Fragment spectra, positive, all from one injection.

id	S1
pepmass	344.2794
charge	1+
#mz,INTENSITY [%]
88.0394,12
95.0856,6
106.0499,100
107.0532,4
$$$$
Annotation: Ser-C16:0, C19H37NO4, [M+H]+, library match (level 2). SMILES CCCCCCCCCCCCCCCC(=O)NC(CO)C(=O)O Chain, branch and double-bond positions are not determined. Retention 5.4 min.
Peak formulas, by exact mass: 106.0499 C3H8NO3+; 95.0856 C7H11+; 88.0394 C3H6NO2+

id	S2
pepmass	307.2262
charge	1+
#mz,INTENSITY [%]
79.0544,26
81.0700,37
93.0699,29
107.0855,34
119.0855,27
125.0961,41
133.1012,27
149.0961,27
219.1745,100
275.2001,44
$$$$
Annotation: Ion formula C19H31O3+; adduct and structure open. Confidence 1.00. Retention 5.4 min.
Peak formulas, by exact mass: 275.2001 C18H27O2+; 219.1745 C15H23O+; 149.0961 C10H13O+; 133.1012 C10H13+; 125.0961 C8H13O+; 119.0855 C9H11+; 107.0855 C8H11+; 93.0699 C7H9+; 81.0700 C6H9+; 79.0544 C6H7+

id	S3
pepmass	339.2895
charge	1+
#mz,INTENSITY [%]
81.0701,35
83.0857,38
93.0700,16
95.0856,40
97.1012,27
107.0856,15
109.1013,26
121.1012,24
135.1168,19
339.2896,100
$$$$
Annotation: Ion formula C21H39O3+; adduct and structure open. Likely class: Glycerolipids. Possibly formed in the source. Confidence 1.00. Retention 5.5 min.
Peak formulas, by exact mass: 339.2896 C21H39O3+ precursor; 135.1168 C10H15+; 121.1012 C9H13+; 109.1013 C8H13+; 107.0856 C8H11+; 97.1012 C7H13+; 95.0856 C7H11+; 93.0700 C7H9+; 83.0857 C6H11+; 81.0701 C6H9+

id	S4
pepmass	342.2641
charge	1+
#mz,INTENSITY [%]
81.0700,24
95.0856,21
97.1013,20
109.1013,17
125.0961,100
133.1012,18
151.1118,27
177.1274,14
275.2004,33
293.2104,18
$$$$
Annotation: Ion C19H36NO4+, likely [M+NH4]+ of C19H32O4; structure open. Likely class: Fatty Acyls. Confidence 0.97. Retention 5.5 min.
Peak formulas, by exact mass: 293.2104 C18H29O3+; 275.2004 C18H27O2+; 177.1274 C12H17O+; 151.1118 C10H15O+; 133.1012 C10H13+; 125.0961 C8H13O+; 109.1013 C8H13+; 97.1013 C7H13+; 95.0856 C7H11+; 81.0700 C6H9+

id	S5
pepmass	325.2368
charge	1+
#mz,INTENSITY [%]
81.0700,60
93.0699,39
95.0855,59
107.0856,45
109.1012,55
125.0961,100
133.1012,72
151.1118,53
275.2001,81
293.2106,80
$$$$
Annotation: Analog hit: FA 18:2;O3 | [M+H-H2O]+ | delta +14.0157 | +CH2. 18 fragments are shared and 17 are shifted. That gives C19H33O4+. The scaffold is a hypothesis. Retention 5.5 min.
Peak formulas, by exact mass: 293.2106 C18H29O3+; 275.2001 C18H27O2+; 151.1118 C10H15O+; 133.1012 C10H13+; 125.0961 C8H13O+; 109.1012 C8H13+; 107.0856 C8H11+; 95.0855 C7H11+; 93.0699 C7H9+; 81.0700 C6H9+

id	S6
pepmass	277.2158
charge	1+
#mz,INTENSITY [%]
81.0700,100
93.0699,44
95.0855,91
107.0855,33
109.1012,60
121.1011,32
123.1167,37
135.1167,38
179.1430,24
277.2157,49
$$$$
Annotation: Ion formula C18H29O2+; adduct and structure open. Confidence 1.00. Retention 5.5 min.
Peak formulas, by exact mass: 277.2157 C18H29O2+ precursor; 179.1430 C12H19O+; 135.1167 C10H15+; 123.1167 C9H15+; 121.1011 C9H13+; 109.1012 C8H13+; 107.0855 C8H11+; 95.0855 C7H11+; 93.0699 C7H9+; 81.0700 C6H9+

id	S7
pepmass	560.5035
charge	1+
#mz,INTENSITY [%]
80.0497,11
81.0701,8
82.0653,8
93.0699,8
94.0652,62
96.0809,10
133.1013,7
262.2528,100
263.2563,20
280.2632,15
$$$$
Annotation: Ion C36H66NO3+, likely [M+H]+ of C36H65NO3; structure open. Confidence 0.92. Retention 5.6 min.
Peak formulas, by exact mass: 280.2632 C18H34NO+; 262.2528 C18H32N+; 133.1013 C10H13+; 96.0809 C6H10N+; 94.0652 C6H8N+; 93.0699 C7H9+; 82.0653 C5H8N+; 81.0701 C6H9+; 80.0497 C5H6N+

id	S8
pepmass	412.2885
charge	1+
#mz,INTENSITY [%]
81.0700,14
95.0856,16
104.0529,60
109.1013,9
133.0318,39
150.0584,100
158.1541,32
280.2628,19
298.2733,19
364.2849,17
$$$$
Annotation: Tentative: FA 18:2 amide of methionine (C23H41NO3S, [M+H]+). Double-bond position and branching are not determined. Compound class: N-acyl amide. Retention 5.6 min.
Peak formulas, by exact mass: 364.2849 C22H38NO3+; 150.0584 C5H12NO2S+; 133.0318 C5H9O2S+; 109.1013 C8H13+; 104.0529 C4H10NS+; 95.0856 C7H11+; 81.0700 C6H9+

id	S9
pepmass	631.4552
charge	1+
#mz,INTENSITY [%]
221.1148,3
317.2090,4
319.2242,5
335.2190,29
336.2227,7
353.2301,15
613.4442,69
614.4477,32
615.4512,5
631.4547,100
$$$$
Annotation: Ion C36H64NaO7+, likely [M+Na]+ of C36H64O7; structure open. Likely class: Fatty Acyls. Confidence 0.94. Retention 5.6 min.
Peak formulas, by exact mass: 631.4547 C36H64NaO7+ precursor; 613.4442 C36H62NaO6+; 353.2301 C18H34NaO5+; 335.2190 C18H32NaO4+; 319.2242 C18H32NaO3+; 317.2090 C18H30NaO3+; 221.1148 C11H18NaO3+

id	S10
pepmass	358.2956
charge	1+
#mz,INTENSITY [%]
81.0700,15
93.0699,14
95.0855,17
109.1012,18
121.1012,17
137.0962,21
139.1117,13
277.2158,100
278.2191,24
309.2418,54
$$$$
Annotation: Ion C20H40NO4+, likely [M+NH4]+ of C20H36O4; structure open. Confidence 0.96. Retention 5.6 min.
Peak formulas, by exact mass: 309.2418 C19H33O3+; 277.2158 C18H29O2+; 139.1117 C9H15O+; 137.0962 C9H13O+; 121.1012 C9H13+; 109.1012 C8H13+; 95.0855 C7H11+; 93.0699 C7H9+; 81.0700 C6H9+
Candidates for C20H36O4 [M+NH4]+, with the chance of each: dimethyl (E)-octadec-9-enedioate, COC(=O)CCCCCCCC=CCCCCCCCC(=O)OC, p=0.10; other, p=0.90

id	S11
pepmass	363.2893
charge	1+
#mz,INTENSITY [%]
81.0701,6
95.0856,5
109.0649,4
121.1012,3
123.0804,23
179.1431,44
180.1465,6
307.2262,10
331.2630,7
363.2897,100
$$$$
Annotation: Ion formula C23H39O3+; adduct and structure open. Confidence 0.98. Retention 5.7 min.
Peak formulas, by exact mass: 363.2897 C23H39O3+ precursor; 331.2630 C22H35O2+; 307.2262 C19H31O3+; 179.1431 C12H19O+; 123.0804 C8H11O+; 121.1012 C9H13+; 109.0649 C7H9O+; 95.0856 C7H11+; 81.0701 C6H9+

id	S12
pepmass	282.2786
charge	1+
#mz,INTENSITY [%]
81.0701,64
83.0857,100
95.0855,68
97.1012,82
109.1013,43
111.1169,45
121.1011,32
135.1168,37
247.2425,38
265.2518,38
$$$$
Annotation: Tentative: FA 18:1 amide (C18H35NO, [M+H]+). Compound class: fatty acid amide. Retention 5.7 min.
Peak formulas, by exact mass: 265.2518 C18H33O+; 247.2425 C18H31+; 135.1168 C10H15+; 121.1011 C9H13+; 111.1169 C8H15+; 109.1013 C8H13+; 97.1012 C7H13+; 95.0855 C7H11+; 83.0857 C6H11+; 81.0701 C6H9+

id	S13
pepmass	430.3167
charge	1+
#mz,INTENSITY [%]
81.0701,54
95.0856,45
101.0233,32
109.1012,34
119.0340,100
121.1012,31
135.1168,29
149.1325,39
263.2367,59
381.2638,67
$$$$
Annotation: Ion C23H44NO6+, likely [M+NH4]+ of C23H40O6; structure open. Likely class: Fatty Acyls. Confidence 0.97. Retention 5.7 min.
Peak formulas, by exact mass: 381.2638 C22H37O5+; 263.2367 C18H31O+; 149.1325 C11H17+; 135.1168 C10H15+; 121.1012 C9H13+; 119.0340 C4H7O4+; 109.1012 C8H13+; 101.0233 C4H5O3+; 95.0856 C7H11+; 81.0701 C6H9+
Candidates for C23H40O6 [M+NH4]+, with the chance of each: COC(=O)CCCCCCCC=CCCCCCCCCOC(=O)CCC(=O)O (in silico), p=0.12; CCCCCC(OC(=O)CCCC(=O)O)C(O)CC=CCCCCCCCC=O, p=0.05; other, p=0.83

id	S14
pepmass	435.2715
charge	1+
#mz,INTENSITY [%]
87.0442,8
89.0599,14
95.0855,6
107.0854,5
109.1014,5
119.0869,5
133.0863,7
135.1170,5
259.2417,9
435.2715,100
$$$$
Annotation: Ion C23H40NaO6+, likely [M+Na]+ of C23H40O6; structure open. This ion alone may not settle the call. Confidence 0.91. Retention 5.7 min.
Peak formulas, by exact mass: 435.2715 C23H40NaO6+ precursor; 259.2417 C19H31+; 135.1170 C10H15+; 109.1014 C8H13+; 107.0854 C8H11+; 95.0855 C7H11+; 87.0442 C4H7O2+

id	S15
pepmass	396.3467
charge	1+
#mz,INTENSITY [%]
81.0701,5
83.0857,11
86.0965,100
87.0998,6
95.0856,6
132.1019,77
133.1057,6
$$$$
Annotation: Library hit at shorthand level: FA 18:1 amide of leucine | C24H45NO3 | [M+H]+. Double-bond position and branching are not determined. Class: N-acyl amide. Retention 5.8 min.
Peak formulas, by exact mass: 132.1019 C6H14NO2+; 95.0856 C7H11+; 86.0965 C5H12N+; 83.0857 C6H11+; 81.0701 C6H9+

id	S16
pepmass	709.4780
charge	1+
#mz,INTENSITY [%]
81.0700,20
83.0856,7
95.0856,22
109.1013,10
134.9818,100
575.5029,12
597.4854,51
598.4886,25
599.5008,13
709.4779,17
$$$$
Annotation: Ion C38H71NaO8P+, likely [M+Na]+ of C38H71O8P; structure open. Likely class: Glycerophospholipids. Confidence 0.95. Retention 5.8 min.
Peak formulas, by exact mass: 709.4779 C38H71NaO8P+ precursor; 599.5008 C37H68NaO4+; 134.9818 CH5NaO4P+; 109.1013 C8H13+; 95.0856 C7H11+; 83.0856 C6H11+; 81.0700 C6H9+
Candidates for C38H71O8P [M+Na]+, with the chance of each: CCCCCC=CCC=CCCCCCCCC(=O)OC(COC(=O)CCCCCCCCCCCCCCC)COP(=O)(O)OC, p=0.30; CCCCCC=CCC=CCCCCCCCC(=O)OCC(COP(=O)(O)OC)OC(=O)CCCCCCCCCCCCCCC (in silico), p=0.05; CCCCCCC=CCC=CCCCCCCCC(=O)OC(COC(=O)CCCCCCCCCCCCCC)COP(=O)(O)OC, p=0.04; CCCCCC=CCC=CCCCCCCCCCC(=O)OC(COC(=O)CCCCCCCCCCCCC)COP(=O)(O)OC, p=0.03; other, p=0.58

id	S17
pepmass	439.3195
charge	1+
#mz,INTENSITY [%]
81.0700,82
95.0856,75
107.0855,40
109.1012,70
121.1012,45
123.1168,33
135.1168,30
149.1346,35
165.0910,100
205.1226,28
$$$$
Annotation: Ion formula C29H43O3+; adduct and structure open. Likely class: Prenol lipids. Confidence 1.00. Retention 5.8 min.
Peak formulas, by exact mass: 205.1226 C13H17O2+; 165.0910 C10H13O2+; 135.1168 C10H15+; 123.1168 C9H15+; 121.1012 C9H13+; 109.1012 C8H13+; 107.0855 C8H11+; 95.0856 C7H11+; 81.0700 C6H9+
Candidates, with the chance of each: CC(=CCCC(C)=CCCC1(C)CCc2c(C)c(O)c(C)c(C)c2O1)CCC=C(CO)CO as [M+H-H2O]+, p=0.15; CC(=CCCC(C)=CCCC1(C)CCc2c(C)c(O)c(C)c(C)c2O1)CCC=C1COC1 as [M+H]+, p=0.04; CC(=CCCC(C)=CCCC(C)(O)CCc1c(C)c(O)c(C)c(C)c1O)CCC=C1COC1 as [M+H-H2O]+, p=0.04; other, p=0.77

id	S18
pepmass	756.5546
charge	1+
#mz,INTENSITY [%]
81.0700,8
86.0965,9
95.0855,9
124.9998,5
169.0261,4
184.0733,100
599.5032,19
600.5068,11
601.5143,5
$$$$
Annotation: phosphatidylcholine; PC 34:3; C42H78NO8P; [M+H]+. Retention 5.8 min.
Peak formulas, by exact mass: 599.5032 C39H67O4+; 184.0733 C5H15NO4P+; 169.0261 C4H10O5P+; 124.9998 C2H6O4P+; 95.0855 C7H11+; 86.0965 C5H12N+; 81.0700 C6H9+

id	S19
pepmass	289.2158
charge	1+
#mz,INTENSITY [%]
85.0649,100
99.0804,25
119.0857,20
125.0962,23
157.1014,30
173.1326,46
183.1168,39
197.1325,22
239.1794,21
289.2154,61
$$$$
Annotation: Ion formula C19H29O2+; adduct and structure open. Confidence 1.00. Retention 5.8 min.
Peak formulas, by exact mass: 289.2154 C19H29O2+ precursor; 239.1794 C18H23+; 173.1326 C13H17+; 157.1014 C12H13+; 125.0962 C8H13O+; 119.0857 C9H11+; 99.0804 C6H11O+; 85.0649 C5H9O+

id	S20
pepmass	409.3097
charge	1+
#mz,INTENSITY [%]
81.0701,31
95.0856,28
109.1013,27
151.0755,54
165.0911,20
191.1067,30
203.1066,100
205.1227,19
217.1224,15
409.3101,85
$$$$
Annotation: Ion formula C28H41O2+; adduct and structure open. Likely class: Prenol lipids. Confidence 0.99. Retention 5.9 min.
Peak formulas, by exact mass: 409.3101 C28H41O2+ precursor; 217.1224 C14H17O2+; 205.1227 C13H17O2+; 203.1066 C13H15O2+; 191.1067 C12H15O2+; 165.0911 C10H13O2+; 151.0755 C9H11O2+; 109.1013 C8H13+; 95.0856 C7H11+; 81.0701 C6H9+
Candidates for C28H42O3 [M+H-H2O]+, with the chance of each: 13'-Hydroxy-gamma-tocotrienol, CC(=CCCC(C)=CCCC(C)=CCCC1(C)CCc2cc(O)c(C)c(C)c2O1)CO, p=0.12; other, p=0.88

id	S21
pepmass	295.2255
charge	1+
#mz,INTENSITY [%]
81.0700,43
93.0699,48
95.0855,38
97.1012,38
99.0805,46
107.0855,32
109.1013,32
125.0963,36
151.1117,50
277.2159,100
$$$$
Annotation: Ion formula C18H31O3+; adduct and structure open. Confidence 1.00. Retention 5.9 min.
Peak formulas, by exact mass: 277.2159 C18H29O2+; 151.1117 C10H15O+; 125.0963 C8H13O+; 109.1013 C8H13+; 107.0855 C8H11+; 99.0805 C6H11O+; 97.1012 C7H13+; 95.0855 C7H11+; 93.0699 C7H9+; 81.0700 C6H9+

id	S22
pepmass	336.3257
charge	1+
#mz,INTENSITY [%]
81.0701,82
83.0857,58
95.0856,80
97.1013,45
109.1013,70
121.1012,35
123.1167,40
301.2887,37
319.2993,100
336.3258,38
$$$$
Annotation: Ion formula C22H42NO+; adduct and structure open. Confidence 0.99. Retention 5.9 min.
Peak formulas, by exact mass: 336.3258 C22H42NO+ precursor; 319.2993 C22H39O+; 301.2887 C22H37+; 123.1167 C9H15+; 121.1012 C9H13+; 109.1013 C8H13+; 97.1013 C7H13+; 95.0856 C7H11+; 83.0857 C6H11+; 81.0701 C6H9+

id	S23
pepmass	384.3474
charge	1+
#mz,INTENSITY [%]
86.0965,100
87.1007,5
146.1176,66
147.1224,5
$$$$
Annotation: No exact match. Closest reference: Leu-C16:0, CCCCCCCCCCCCCCCC(=O)NC(CC(C)C)C(=O)O ([M+H]+ 370.3316), shifted by +14.0157 (+CH2). (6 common, 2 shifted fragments) Ion C23H46NO3+, neutral C23H45NO3. Probably one more CH2 (methylated form or homolog); the site is not known. Retention 5.9 min.
Peak formulas, by exact mass: 146.1176 C7H16NO2+; 86.0965 C5H12N+

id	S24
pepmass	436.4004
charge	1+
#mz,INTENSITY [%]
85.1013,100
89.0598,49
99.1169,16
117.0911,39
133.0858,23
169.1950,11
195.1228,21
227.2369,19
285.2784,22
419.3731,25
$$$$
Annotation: Ion C24H54NO5+, likely [M+NH4]+ of C24H50O5; structure open. Likely class: Organooxygen compounds. Confidence 0.97. Retention 6.0 min.
Peak formulas, by exact mass: 419.3731 C24H51O5+; 227.2369 C15H31O+; 195.1228 C8H19O5+; 169.1950 C12H25+; 117.0911 C6H13O2+; 99.1169 C7H15+; 85.1013 C6H13+
Candidates for C24H50O5 [M+NH4]+, with the chance of each: 2-[2-[2-(2-hexadecoxyethoxy)ethoxy]ethoxy]ethanol, CCCCCCCCCCCCCCCCOCCOCCOCCOCCO, p=0.43; CCCCCCCCCCCCOCC(C)OCC(C)OCC(C)OCC(C)O, p=0.08; CCCCCCCCCCCCCCCOCC(C)OCCOCCOCCO (in silico), p=0.03; other, p=0.46

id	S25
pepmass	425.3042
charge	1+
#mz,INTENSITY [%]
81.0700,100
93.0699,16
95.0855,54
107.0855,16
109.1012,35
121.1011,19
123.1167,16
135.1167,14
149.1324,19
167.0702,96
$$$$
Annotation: Ion formula C28H41O3+; adduct and structure open. Likely class: Prenol lipids. Confidence 1.00. Retention 6.0 min.
Peak formulas, by exact mass: 167.0702 C9H11O3+; 149.1324 C11H17+; 135.1167 C10H15+; 123.1167 C9H15+; 121.1011 C9H13+; 109.1012 C8H13+; 107.0855 C8H11+; 95.0855 C7H11+; 93.0699 C7H9+; 81.0700 C6H9+
Candidates for C28H40O3 [M+H]+, with the chance of each: COC1=CC(=O)C(C)=C(CC=C(C)CCC=C(C)CCC=C(C)CCC=C(C)C)C1=O, p=0.26; other, p=0.74

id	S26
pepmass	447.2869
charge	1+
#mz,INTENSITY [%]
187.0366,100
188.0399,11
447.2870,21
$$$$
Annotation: Ion C28H40NaO3+, likely [M+Na]+ of C28H40O3; structure open. Confidence 0.91. Retention 6.0 min.
Peak formulas, by exact mass: 447.2870 C28H40NaO3+ precursor; 187.0366 C9H8NaO3+

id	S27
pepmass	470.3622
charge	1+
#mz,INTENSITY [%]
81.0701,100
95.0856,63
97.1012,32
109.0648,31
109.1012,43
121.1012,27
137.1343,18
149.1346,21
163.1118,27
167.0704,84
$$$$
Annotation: Ion formula C30H48NO3+; adduct and structure open. Likely class: Prenol lipids. Confidence 1.00. Retention 6.0 min.
Peak formulas, by exact mass: 167.0704 C9H11O3+; 163.1118 C11H15O+; 121.1012 C9H13+; 109.1012 C8H13+; 109.0648 C7H9O+; 97.1012 C7H13+; 95.0856 C7H11+; 81.0701 C6H9+

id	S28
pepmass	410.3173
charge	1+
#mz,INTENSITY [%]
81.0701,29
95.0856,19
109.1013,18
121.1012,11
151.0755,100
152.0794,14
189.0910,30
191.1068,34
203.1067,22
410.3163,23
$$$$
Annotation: Level 4: C28H42O2+. Retention 6.1 min.
Peak formulas, by exact mass: 410.3163 C28H42O2+ precursor; 203.1067 C13H15O2+; 191.1068 C12H15O2+; 189.0910 C12H13O2+; 151.0755 C9H11O2+; 121.1012 C9H13+; 109.1013 C8H13+; 95.0856 C7H11+; 81.0701 C6H9+

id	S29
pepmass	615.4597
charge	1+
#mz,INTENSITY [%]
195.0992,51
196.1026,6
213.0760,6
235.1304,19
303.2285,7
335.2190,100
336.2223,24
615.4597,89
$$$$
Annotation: Ion C36H64NaO6+, likely [M+Na]+ of C36H64O6; structure open. Likely class: Fatty Acyls. Confidence 0.92. Retention 6.1 min.
Peak formulas, by exact mass: 615.4597 C36H64NaO6+ precursor; 335.2190 C18H32NaO4+; 303.2285 C18H32NaO2+; 235.1304 C12H20NaO3+; 213.0760 C10H13O5+; 195.0992 C9H16NaO3+

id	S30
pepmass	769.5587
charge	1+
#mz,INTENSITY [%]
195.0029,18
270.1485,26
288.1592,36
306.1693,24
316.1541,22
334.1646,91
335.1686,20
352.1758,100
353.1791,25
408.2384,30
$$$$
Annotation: Not annotated. Retention 6.1 min.

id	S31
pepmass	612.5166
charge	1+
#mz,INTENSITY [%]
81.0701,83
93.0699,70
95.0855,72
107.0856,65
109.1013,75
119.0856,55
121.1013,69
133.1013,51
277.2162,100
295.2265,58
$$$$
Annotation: Ion formula C36H70NO6+; adduct and structure open. Confidence 0.95. Retention 6.1 min.
Peak formulas, by exact mass: 295.2265 C18H31O3+; 277.2162 C18H29O2+; 133.1013 C10H13+; 121.1013 C9H13+; 119.0856 C9H11+; 109.1013 C8H13+; 107.0856 C8H11+; 95.0855 C7H11+; 93.0699 C7H9+; 81.0701 C6H9+

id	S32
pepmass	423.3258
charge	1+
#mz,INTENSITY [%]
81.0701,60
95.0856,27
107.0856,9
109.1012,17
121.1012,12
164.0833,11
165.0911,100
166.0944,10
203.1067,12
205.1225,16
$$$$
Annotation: Ion formula C29H43O2+; adduct and structure open. Likely class: Prenol lipids. Confidence 1.00. Retention 6.2 min.
Peak formulas, by exact mass: 205.1225 C13H17O2+; 203.1067 C13H15O2+; 165.0911 C10H13O2+; 164.0833 C10H12O2+•; 121.1012 C9H13+; 109.1012 C8H13+; 107.0856 C8H11+; 95.0856 C7H11+; 81.0701 C6H9+
Candidates, with the chance of each: Vatiquinone, CC(C)=CCCC(C)=CCCC(C)=CCCC(C)(O)CCC1=C(C)C(=O)C(C)=C(C)C1=O as [M+H-H2O]+, p=0.30; CC(C)=CCCC(C)=CC=CC(C)=CCCC1(C)CCc2c(C)c(O)c(C)c(C)c2O1 as [M+H]+, p=0.10; other, p=0.60

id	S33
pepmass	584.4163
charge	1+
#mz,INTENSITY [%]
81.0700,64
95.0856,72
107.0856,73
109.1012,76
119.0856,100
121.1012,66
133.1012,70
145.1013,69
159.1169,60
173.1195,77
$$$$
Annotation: Level 4: C32H58NO8+. Retention 6.2 min.
Peak formulas, by exact mass: 173.1195 C12H15N+•; 159.1169 C12H15+; 145.1013 C11H13+; 133.1012 C10H13+; 121.1012 C9H13+; 119.0856 C9H11+; 109.1012 C8H13+; 107.0856 C8H11+; 95.0856 C7H11+; 81.0700 C6H9+

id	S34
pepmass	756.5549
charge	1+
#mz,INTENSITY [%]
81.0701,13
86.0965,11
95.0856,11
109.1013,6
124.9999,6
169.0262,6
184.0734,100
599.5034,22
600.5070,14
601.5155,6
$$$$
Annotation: [M+H]+ of PC 34:3, C42H78NO8P (rule-based lipid annotation). Retention 6.2 min.
Peak formulas, by exact mass: 599.5034 C39H67O4+; 184.0734 C5H15NO4P+; 169.0262 C4H10O5P+; 124.9999 C2H6O4P+; 109.1013 C8H13+; 95.0856 C7H11+; 86.0965 C5H12N+; 81.0701 C6H9+

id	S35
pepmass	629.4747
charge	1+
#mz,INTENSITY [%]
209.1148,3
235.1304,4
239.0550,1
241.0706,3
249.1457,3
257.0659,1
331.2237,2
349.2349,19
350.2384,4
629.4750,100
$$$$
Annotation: Ion C37H66NaO6+, likely [M+Na]+ of C37H66O6; structure open. Likely class: Fatty Acyls. Confidence 0.93. Retention 6.3 min.
Peak formulas, by exact mass: 629.4750 C37H66NaO6+ precursor; 349.2349 C19H34NaO4+; 331.2237 C19H32NaO3+; 249.1457 C13H22NaO3+; 241.0706 C11H13O6+; 235.1304 C12H20NaO3+; 209.1148 C10H18NaO3+

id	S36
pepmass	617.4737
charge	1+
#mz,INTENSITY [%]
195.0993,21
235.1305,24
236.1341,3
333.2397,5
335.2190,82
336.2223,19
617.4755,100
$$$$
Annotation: No confident match or formula. Retention 6.3 min.

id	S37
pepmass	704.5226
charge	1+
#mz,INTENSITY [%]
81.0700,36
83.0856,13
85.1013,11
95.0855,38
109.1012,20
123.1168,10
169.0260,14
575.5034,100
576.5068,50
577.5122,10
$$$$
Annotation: Ion formula C38H75NO8P+; adduct and structure open. Likely class: Glycerophospholipids. Confidence 0.97. Retention 6.3 min.
Peak formulas, by exact mass: 575.5034 C37H67O4+; 169.0260 C4H10O5P+; 123.1168 C9H15+; 109.1012 C8H13+; 95.0855 C7H11+; 85.1013 C6H13+; 83.0856 C6H11+; 81.0700 C6H9+

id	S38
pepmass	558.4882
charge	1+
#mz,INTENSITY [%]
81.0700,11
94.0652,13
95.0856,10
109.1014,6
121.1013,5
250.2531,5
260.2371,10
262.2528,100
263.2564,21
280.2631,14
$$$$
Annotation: Ion C36H64NO3+, likely [M+H]+ of C36H63NO3; structure open. Likely class: Fatty Acyls. Confidence 0.95. Retention 6.4 min.
Peak formulas, by exact mass: 280.2631 C18H34NO+; 262.2528 C18H32N+; 260.2371 C18H30N+; 250.2531 C17H32N+; 121.1013 C9H13+; 109.1014 C8H13+; 95.0856 C7H11+; 94.0652 C6H8N+; 81.0700 C6H9+

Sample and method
Organism or sample type: Zea mays with Bacillus subtilis
Mass spectrometer: Q-Exactive
Preparation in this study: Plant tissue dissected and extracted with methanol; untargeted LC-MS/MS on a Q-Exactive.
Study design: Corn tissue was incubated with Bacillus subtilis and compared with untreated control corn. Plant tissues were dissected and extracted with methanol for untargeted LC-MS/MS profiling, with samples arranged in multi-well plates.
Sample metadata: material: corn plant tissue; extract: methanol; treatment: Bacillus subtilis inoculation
Project: Corn-Bacillus Interaction V
